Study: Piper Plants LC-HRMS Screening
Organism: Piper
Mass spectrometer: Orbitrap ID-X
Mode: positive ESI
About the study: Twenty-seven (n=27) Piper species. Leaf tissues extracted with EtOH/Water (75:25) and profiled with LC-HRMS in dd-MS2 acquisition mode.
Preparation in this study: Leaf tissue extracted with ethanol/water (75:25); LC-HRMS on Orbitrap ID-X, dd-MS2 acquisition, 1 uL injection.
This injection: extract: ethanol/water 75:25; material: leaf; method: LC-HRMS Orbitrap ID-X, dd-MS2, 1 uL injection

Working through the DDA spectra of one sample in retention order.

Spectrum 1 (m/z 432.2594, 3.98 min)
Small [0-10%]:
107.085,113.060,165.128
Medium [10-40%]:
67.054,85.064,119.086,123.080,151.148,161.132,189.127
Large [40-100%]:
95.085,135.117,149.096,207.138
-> Ion C21H38NO8+, likely [M+NH4]+ of C21H34O8; structure open. Estimated probability 0.91.
Peak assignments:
  67.054 = C5H7+
  85.064 = C5H9O+
  95.085 = C7H11+
  107.085 = C8H11+
  113.060 = C6H9O2+
  119.086 = C9H11+
  123.080 = C8H11O+
  135.117 = C10H15+
  149.096 = C10H13O+
  151.148 = C11H19+
  161.132 = C12H17+
  165.128 = C11H17O+
  189.127 = C13H17O+
  207.138 = C13H19O2+

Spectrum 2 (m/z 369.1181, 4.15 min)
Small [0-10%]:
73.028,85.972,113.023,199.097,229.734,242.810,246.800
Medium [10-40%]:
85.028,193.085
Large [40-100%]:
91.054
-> Composition C17H21O9+; not identified further. Class: Organooxygen compounds. Estimated probability 0.96.
Peak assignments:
  73.028 = C3H5O2+
  85.028 = C4H5O2+
  91.054 = C7H7+
  113.023 = C5H5O3+
  193.085 = C11H13O3+
  199.097 = C10H15O4+

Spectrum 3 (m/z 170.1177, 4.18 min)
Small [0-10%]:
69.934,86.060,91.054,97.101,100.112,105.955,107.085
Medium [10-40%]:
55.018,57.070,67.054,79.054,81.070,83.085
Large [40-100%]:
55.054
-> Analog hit: Azelaic acid | O=C(O)CCCCCCCC(=O)O | [M+H-H2O]+ | delta -0.9840 | +HN -O. Ion formula C9H16NO2+. Reads as O replaced by NH (such as acid to amide). The scaffold is a hypothesis.
Peak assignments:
  55.018 = C3H3O+
  55.054 = C4H7+
  67.054 = C5H7+
  79.054 = C6H7+ (C3H9NO2 lost)
  81.070 = C6H9+ (C3H7NO2 lost)
  83.085 = C6H11+ (C3H5NO2 lost)
  86.060 = C4H8NO+ (C5H8O lost)
  91.054 = C7H7+ (C2H9NO2 lost)
  97.101 = C7H13+ (C2H3NO2 lost)
  100.112 = C6H14N+ (C3H2O2 lost)
  107.085 = C8H11+ (CH5NO2 lost)

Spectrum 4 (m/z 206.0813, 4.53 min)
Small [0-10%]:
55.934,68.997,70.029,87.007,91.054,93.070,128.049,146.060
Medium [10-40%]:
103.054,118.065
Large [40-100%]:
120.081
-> Composition C11H12NO3+; not identified further. Estimated probability 1.00.
Chance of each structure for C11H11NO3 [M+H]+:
  3-(2,3-dihydroindol-1-yl)-3-oxopropanoic acid, O=C(O)CC(=O)N1CCc2ccccc21, p=0.12
  O=C(O)CC(=O)NC=Cc1ccccc1 (in silico), p=0.03
  other, p=0.85
Peak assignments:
  91.054 = C7H7+
  93.070 = C7H9+
  103.054 = C8H7+
  118.065 = C8H8N+ (C3H4O3 lost)
  120.081 = C8H10N+ (C3H2O3 lost)
  146.060 = C9H8NO+ (C2H4O2 lost)

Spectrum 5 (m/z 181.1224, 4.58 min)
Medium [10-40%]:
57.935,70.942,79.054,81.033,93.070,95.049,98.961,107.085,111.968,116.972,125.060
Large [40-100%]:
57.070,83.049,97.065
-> Ion C11H17O2+, likely [M+H]+ of C11H16O2; structure open. Estimated probability 0.95.
Peak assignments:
  57.070 = C4H9+
  79.054 = C6H7+
  81.033 = C5H5O+
  83.049 = C5H7O+ (C6H10O lost)
  93.070 = C7H9+ (C4H8O2 lost)
  95.049 = C6H7O+ (C5H10O lost)
  97.065 = C6H9O+ (C5H8O lost)
  107.085 = C8H11+ (C3H6O2 lost)
  125.060 = C7H9O2+ (C4H8 lost)

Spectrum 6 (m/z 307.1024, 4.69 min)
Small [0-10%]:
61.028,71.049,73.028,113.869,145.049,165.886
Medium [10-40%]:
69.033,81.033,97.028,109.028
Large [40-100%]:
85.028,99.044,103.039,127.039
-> Composition C12H19O9+; not identified further. Estimated probability 1.00.
Peak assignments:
  61.028 = C2H5O2+
  69.033 = C4H5O+
  71.049 = C4H7O+
  81.033 = C5H5O+
  85.028 = C4H5O2+
  97.028 = C5H5O2+
  99.044 = C5H7O2+
  103.039 = C4H7O3+
  109.028 = C6H5O2+
  127.039 = C6H7O3+

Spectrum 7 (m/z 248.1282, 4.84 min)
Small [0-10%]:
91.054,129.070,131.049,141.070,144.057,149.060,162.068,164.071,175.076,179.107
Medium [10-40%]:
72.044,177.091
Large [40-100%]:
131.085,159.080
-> Composition C14H18NO3+; not identified further. Class: Tetrahydroisoquinolines. Estimated probability 1.00.
Peak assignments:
  72.044 = C3H6NO+
  91.054 = C7H7+
  129.070 = C10H9+
  131.085 = C10H11+
  141.070 = C11H9+
  149.060 = C9H9O2+ (C5H9NO lost)
  159.080 = C11H11O+ (C3H7NO2 lost)
  164.071 = C9H10NO2+ (C5H8O lost)
  175.076 = C11H11O2+ (C3H7NO lost)
  177.091 = C11H13O2+ (C3H5NO lost)
  179.107 = C11H15O2+ (C3H3NO lost)

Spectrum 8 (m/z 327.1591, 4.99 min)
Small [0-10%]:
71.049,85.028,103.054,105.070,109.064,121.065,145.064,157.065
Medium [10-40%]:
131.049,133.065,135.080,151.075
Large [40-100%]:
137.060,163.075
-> Composition C20H23O4+; not identified further. Estimated probability 1.00.
Chance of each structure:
  Secoisolariciresinol, COc1cc(CC(CO)C(CO)Cc2ccc(O)c(OC)c2)ccc1O as [M+H-2H2O]+, p=0.30
  COc1ccc2c(c1)CC(C1COc3ccc(OC)cc3C1)CO2 as [M+H]+, p=0.03
  other, p=0.67
Peak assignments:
  71.049 = C4H7O+
  85.028 = C4H5O2+
  103.054 = C8H7+
  105.070 = C8H9+
  121.065 = C8H9O+
  131.049 = C9H7O+
  133.065 = C9H9O+
  135.080 = C9H11O+
  137.060 = C8H9O2+
  145.064 = C10H9O+
  151.075 = C9H11O2+
  163.075 = C10H11O2+

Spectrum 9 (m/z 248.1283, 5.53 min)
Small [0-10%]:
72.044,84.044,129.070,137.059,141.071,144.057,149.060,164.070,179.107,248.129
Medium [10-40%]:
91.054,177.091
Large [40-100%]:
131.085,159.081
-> Composition C14H18NO3+; not identified further. Class: Tetrahydroisoquinolines. Estimated probability 1.00.
Peak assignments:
  72.044 = C3H6NO+
  91.054 = C7H7+
  129.070 = C10H9+
  131.085 = C10H11+
  137.059 = C8H9O2+
  141.071 = C11H9+
  149.060 = C9H9O2+ (C5H9NO lost)
  159.081 = C11H11O+ (C3H7NO2 lost)
  164.070 = C9H10NO2+ (C5H8O lost)
  177.091 = C11H13O2+ (C3H5NO lost)
  179.107 = C11H15O2+ (C3H3NO lost)
  248.129 = C14H18NO3+ (precursor)

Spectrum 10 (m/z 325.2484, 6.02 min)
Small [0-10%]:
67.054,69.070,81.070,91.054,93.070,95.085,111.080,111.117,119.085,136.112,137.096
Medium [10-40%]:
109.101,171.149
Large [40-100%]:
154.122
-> Ion C18H33N2O3+, likely [M+H]+ of C18H32N2O3; structure open. Estimated probability 0.86.
Peak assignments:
  67.054 = C5H7+
  69.070 = C5H9+
  109.101 = C8H13+
  137.096 = C9H13O+
  154.122 = C9H16NO+
  171.149 = C9H19N2O+

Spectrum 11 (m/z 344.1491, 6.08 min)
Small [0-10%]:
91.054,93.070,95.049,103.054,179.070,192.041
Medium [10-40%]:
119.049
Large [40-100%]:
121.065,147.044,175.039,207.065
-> Neutral formula C19H21NO5 ([M+H]+); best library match N-trans-Sinapoyltyramine, SMILES COc1cc(C=CC(=O)NCCc2ccc(O)cc2)cc(OC)c1O. Class: Phenylpropanoids and polyketides > Cinnamic acids and derivatives.
Peak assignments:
  91.054 = C7H7+ benzyl/tropylium
  93.070 = C7H9+
  103.054 = C8H7+
  119.049 = C8H7O+
  121.065 = C8H9O+ from *CCc1ccc(O)cc1
  147.044 = C9H7O2+ coumaroyl acylium
  175.039 = C10H7O3+
  179.070 = C10H11O3+ from *C=Cc1cc(OC)c(O)c(OC)c1
  207.065 = C11H11O4+ from *C(=O)C=Cc1cc(OC)c(O)c(OC)c1

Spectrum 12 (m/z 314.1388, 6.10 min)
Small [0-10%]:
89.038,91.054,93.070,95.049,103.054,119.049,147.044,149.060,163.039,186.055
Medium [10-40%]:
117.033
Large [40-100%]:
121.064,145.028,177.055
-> Level 2: feruloyltyramine | C18H19NO4 | [M+H]+ | C(=O)(C=Cc1ccc(O)c(OC)c1)NCCc1ccc(O)cc1 No standard was run, so an isomer is possible. Class: Phenols.
Peak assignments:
  91.054 = C7H7+ benzyl/tropylium
  93.070 = C7H9+
  103.054 = C8H7+
  117.033 = C8H5O+
  121.064 = C8H9O+ from *CCc1ccc(O)cc1
  145.028 = C9H5O2+
  147.044 = C9H7O2+ coumaroyl acylium
  149.060 = C9H9O2+ from *C=Cc1ccc(O)c(OC)c1
  177.055 = C10H9O3+ feruloyl acylium

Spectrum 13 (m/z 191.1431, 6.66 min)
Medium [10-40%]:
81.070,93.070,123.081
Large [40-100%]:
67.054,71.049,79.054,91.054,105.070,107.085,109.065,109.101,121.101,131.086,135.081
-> Composition C13H19O+; not identified further. Estimated probability 0.99.
Chance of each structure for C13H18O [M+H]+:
  4-(2,6,6-trimethylcyclohex-2-en-1-ylidene)but-3-en-2-one, CC(=O)C=C=C1C(C)=CCCC1(C)C, p=0.23
  4-(6,6-dimethyl-2-bicyclo[3.1.1]hept-2-enyl)but-3-en-2-one, CC(=O)C=CC1=CCC2CC1C2(C)C, p=0.15
  other, p=0.62
Peak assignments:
  67.054 = C5H7+
  71.049 = C4H7O+
  79.054 = C6H7+
  81.070 = C6H9+
  91.054 = C7H7+
  93.070 = C7H9+ (C6H10O lost)
  105.070 = C8H9+ (C5H10O lost)
  107.085 = C8H11+ (C5H8O lost)
  109.065 = C7H9O+ (C6H10 lost)
  109.101 = C8H13+ (C5H6O lost)
  121.101 = C9H13+ (C4H6O lost)
  123.081 = C8H11O+ (C5H8 lost)
  131.086 = C10H11+ (C3H8O lost)
  135.081 = C9H11O+ (C4H8 lost)

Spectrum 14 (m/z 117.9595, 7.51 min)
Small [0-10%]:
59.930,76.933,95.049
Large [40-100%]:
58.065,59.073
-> No confident match or formula.

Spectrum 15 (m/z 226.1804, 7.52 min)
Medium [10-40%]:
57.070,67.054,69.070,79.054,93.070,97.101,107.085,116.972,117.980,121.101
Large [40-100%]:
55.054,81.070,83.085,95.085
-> Composition C13H24NO2+; not identified further. Estimated probability 1.00.
Peak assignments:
  55.054 = C4H7+
  57.070 = C4H9+
  67.054 = C5H7+
  69.070 = C5H9+
  79.054 = C6H7+
  81.070 = C6H9+
  83.085 = C6H11+
  93.070 = C7H9+
  95.085 = C7H11+
  97.101 = C7H13+
  107.085 = C8H11+
  121.101 = C9H13+

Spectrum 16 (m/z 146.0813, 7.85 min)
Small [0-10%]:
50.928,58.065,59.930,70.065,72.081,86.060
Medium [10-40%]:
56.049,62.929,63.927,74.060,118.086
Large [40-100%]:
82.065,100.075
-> Ion C6H12NO3+, likely [M+H]+ of C6H11NO3; structure open. Class: Carboxylic acids and derivatives. Estimated probability 0.98.
Chance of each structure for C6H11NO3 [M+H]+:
  CN1CC(O)CC1C(=O)O, p=0.37
  O=C(O)C1CCC(O)CN1, p=0.07
  (4-hydroxy-1-methylpyrrolidin-2-yl) formate, CN1CC(O)CC1OC=O, p=0.04
  other, p=0.52
Peak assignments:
  56.049 = C3H6N+ (C3H6O3 lost)
  58.065 = C3H8N+ (C3H4O3 lost)
  70.065 = C4H8N+ (C2H4O3 lost)
  72.081 = C4H10N+ (C2H2O3 lost)
  74.060 = C3H8NO+ (C3H4O2 lost)
  82.065 = C5H8N+ (CH2O2 + H2O lost)
  86.060 = C4H8NO+ (C2H4O2 lost)
  100.075 = C5H10NO+ (CH2O2 lost)
  118.086 = C5H12NO2+ (CO lost)

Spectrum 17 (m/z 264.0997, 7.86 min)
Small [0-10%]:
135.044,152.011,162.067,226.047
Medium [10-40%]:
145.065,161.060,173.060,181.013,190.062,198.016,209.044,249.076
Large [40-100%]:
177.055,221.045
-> No annotation.

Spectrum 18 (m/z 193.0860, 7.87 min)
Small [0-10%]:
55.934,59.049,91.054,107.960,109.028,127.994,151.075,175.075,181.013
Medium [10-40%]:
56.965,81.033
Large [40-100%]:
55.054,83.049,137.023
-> Composition C11H13O3+; not identified further. Estimated probability 1.00.
Peak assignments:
  55.054 = C4H7+
  59.049 = C3H7O+
  81.033 = C5H5O+
  83.049 = C5H7O+
  91.054 = C7H7+
  109.028 = C6H5O2+ (C5H8O lost)
  137.023 = C7H5O3+ (C4H8 lost)
  151.075 = C9H11O2+ (C2H2O lost)
  175.075 = C11H11O2+ (H2O lost)

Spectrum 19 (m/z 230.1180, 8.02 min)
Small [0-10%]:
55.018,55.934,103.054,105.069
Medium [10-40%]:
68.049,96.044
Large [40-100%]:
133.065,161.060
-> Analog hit: Piperlotine A | COc1ccc(C=CC(=O)N2CCCC2)cc1 | [M+H]+ | delta -2.0157 | -H2. Likely C14H15NO2, observed as [M+H]+. Likely change: two fewer hydrogens (one more ring or double bond). Treat the relationship as a lead only.
Peak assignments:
  55.018 = C3H3O+
  68.049 = C4H6N+
  96.044 = C5H6NO+
  103.054 = C8H7+
  105.069 = C8H9+
  133.065 = C9H9O+ (C5H7NO lost)
  161.060 = C10H9O2+ (C4H7N lost)

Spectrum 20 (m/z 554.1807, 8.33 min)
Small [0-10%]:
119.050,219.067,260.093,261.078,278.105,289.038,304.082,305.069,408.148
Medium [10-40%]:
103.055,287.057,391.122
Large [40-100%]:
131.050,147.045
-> Unknown.

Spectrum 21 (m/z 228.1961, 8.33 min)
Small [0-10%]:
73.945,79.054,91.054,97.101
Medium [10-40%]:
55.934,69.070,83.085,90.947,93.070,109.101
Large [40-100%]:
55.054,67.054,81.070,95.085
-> Composition C13H26NO2+; not identified further. Estimated probability 1.00.
Peak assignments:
  55.054 = C4H7+
  67.054 = C5H7+
  69.070 = C5H9+
  79.054 = C6H7+
  81.070 = C6H9+
  83.085 = C6H11+
  91.054 = C7H7+
  93.070 = C7H9+
  95.085 = C7H11+
  97.101 = C7H13+
  109.101 = C8H13+

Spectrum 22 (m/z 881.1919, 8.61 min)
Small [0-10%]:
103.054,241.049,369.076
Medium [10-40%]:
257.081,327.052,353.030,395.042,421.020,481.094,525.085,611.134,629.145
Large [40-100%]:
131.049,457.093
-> No annotation.

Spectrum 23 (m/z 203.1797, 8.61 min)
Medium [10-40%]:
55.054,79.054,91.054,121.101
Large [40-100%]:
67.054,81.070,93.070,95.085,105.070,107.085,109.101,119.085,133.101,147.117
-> Composition C15H23+; not identified further. Estimated probability 1.00.
Peak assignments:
  55.054 = C4H7+
  67.054 = C5H7+
  79.054 = C6H7+
  81.070 = C6H9+
  91.054 = C7H7+
  93.070 = C7H9+
  95.085 = C7H11+
  105.070 = C8H9+ (C7H14 lost)
  107.085 = C8H11+ (C7H12 lost)
  109.101 = C8H13+ (C7H10 lost)
  119.085 = C9H11+ (C6H12 lost)
  121.101 = C9H13+ (C6H10 lost)
  133.101 = C10H13+ (C5H10 lost)
  147.117 = C11H15+ (C4H8 lost)

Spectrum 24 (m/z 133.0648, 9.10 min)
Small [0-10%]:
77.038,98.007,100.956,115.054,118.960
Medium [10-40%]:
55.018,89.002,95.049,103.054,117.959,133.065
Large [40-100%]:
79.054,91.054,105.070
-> Composition C9H9O+; not identified further. Estimated probability 1.00.
Peak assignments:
  55.018 = C3H3O+ (C6H6 lost)
  77.038 = C6H5+ (C3H4O lost)
  79.054 = C6H7+ (C3H2O lost)
  91.054 = C7H7+ (C2H2O lost)
  95.049 = C6H7O+ (C3H2 lost)
  103.054 = C8H7+ (CH2O lost)
  105.070 = C8H9+ (CO lost)
  115.054 = C9H7+ (H2O lost)
  133.065 = C9H9O+ (precursor)

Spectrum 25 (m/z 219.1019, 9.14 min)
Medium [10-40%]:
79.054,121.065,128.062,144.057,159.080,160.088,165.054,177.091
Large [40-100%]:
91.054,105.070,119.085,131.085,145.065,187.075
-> Composition C13H15O3+; not identified further. Estimated probability 1.00.
Peak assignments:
  79.054 = C6H7+
  91.054 = C7H7+
  105.070 = C8H9+
  119.085 = C9H11+
  121.065 = C8H9O+ (C5H6O2 lost)
  128.062 = C10H8+•
  131.085 = C10H11+ (C3H4O3 lost)
  144.057 = C10H8O+•
  145.065 = C10H9O+ (C3H6O2 lost)
  159.080 = C11H11O+ (C2H4O2 lost)
  160.088 = C11H12O+•
  165.054 = C9H9O3+ (C4H6 lost)
  177.091 = C11H13O2+ (C2H2O lost)
  187.075 = C12H11O2+ (CH4O lost)

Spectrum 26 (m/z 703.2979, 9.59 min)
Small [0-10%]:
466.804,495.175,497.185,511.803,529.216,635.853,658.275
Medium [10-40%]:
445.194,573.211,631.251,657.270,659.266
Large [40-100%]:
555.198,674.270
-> No annotation.

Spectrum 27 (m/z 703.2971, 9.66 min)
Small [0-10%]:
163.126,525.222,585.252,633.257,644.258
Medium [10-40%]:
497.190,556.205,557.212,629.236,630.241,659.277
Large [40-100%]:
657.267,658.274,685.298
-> No annotation.

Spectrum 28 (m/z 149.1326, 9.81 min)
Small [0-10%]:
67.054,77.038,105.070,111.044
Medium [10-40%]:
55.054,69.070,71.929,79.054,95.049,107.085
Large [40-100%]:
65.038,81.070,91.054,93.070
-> Composition C11H17+; not identified further. Possibly formed in the source. Estimated probability 1.00.
Peak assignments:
  55.054 = C4H7+ (C7H10 lost)
  65.038 = C5H5+ (C6H12 lost)
  67.054 = C5H7+ (C6H10 lost)
  69.070 = C5H9+ (C6H8 lost)
  77.038 = C6H5+ (C5H12 lost)
  79.054 = C6H7+ (C5H10 lost)
  81.070 = C6H9+ (C5H8 lost)
  91.054 = C7H7+ (C4H10 lost)
  93.070 = C7H9+ (C4H8 lost)
  105.070 = C8H9+ (C3H8 lost)
  107.085 = C8H11+ (C3H6 lost)

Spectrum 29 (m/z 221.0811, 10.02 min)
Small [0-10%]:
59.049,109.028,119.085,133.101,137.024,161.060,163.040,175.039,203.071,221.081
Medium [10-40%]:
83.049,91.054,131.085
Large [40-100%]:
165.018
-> Composition C12H13O4+; not identified further. Estimated probability 1.00.
Peak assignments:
  59.049 = C3H7O+
  83.049 = C5H7O+
  91.054 = C7H7+
  109.028 = C6H5O2+
  119.085 = C9H11+
  131.085 = C10H11+ (C2H2O4 lost)
  133.101 = C10H13+ (C2O4 lost)
  137.024 = C7H5O3+ (C5H8O lost)
  161.060 = C10H9O2+ (C2H4O2 lost)
  165.018 = C8H5O4+ (C4H8 lost)
  175.039 = C10H7O3+ (C2H6O lost)
  203.071 = C12H11O3+ (H2O lost)
  221.081 = C12H13O4+ (precursor)

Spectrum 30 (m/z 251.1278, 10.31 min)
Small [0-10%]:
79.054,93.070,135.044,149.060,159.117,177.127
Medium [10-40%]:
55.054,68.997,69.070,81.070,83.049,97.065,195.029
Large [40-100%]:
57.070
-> Ion C14H19O4+, likely [M+H]+ of C14H18O4; structure open. Estimated probability 0.97.
Chance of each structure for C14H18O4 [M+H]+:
  3,6-ditert-butylfuro[3,2-b]furan-2,5-dione, CC(C)(C)C1=C2OC(=O)C(C(C)(C)C)=C2OC1=O, p=0.10
  1,4-ditert-butylfuro[3,4-c]furan-3,6-dione, CC(C)(C)C1=C2C(=O)OC(C(C)(C)C)=C2C(=O)O1, p=0.07
  C=CC1(C)COC(=O)C12OC(C(C)CC)=CC2=O, p=0.06
  other, p=0.77
Peak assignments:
  55.054 = C4H7+
  57.070 = C4H9+
  68.997 = C3HO2+
  69.070 = C5H9+
  79.054 = C6H7+
  81.070 = C6H9+
  83.049 = C5H7O+
  93.070 = C7H9+
  97.065 = C6H9O+
  135.044 = C8H7O2+
  149.060 = C9H9O2+
  159.117 = C12H15+ (C2H4O4 lost)
  177.127 = C12H17O+ (C2H2O3 lost)
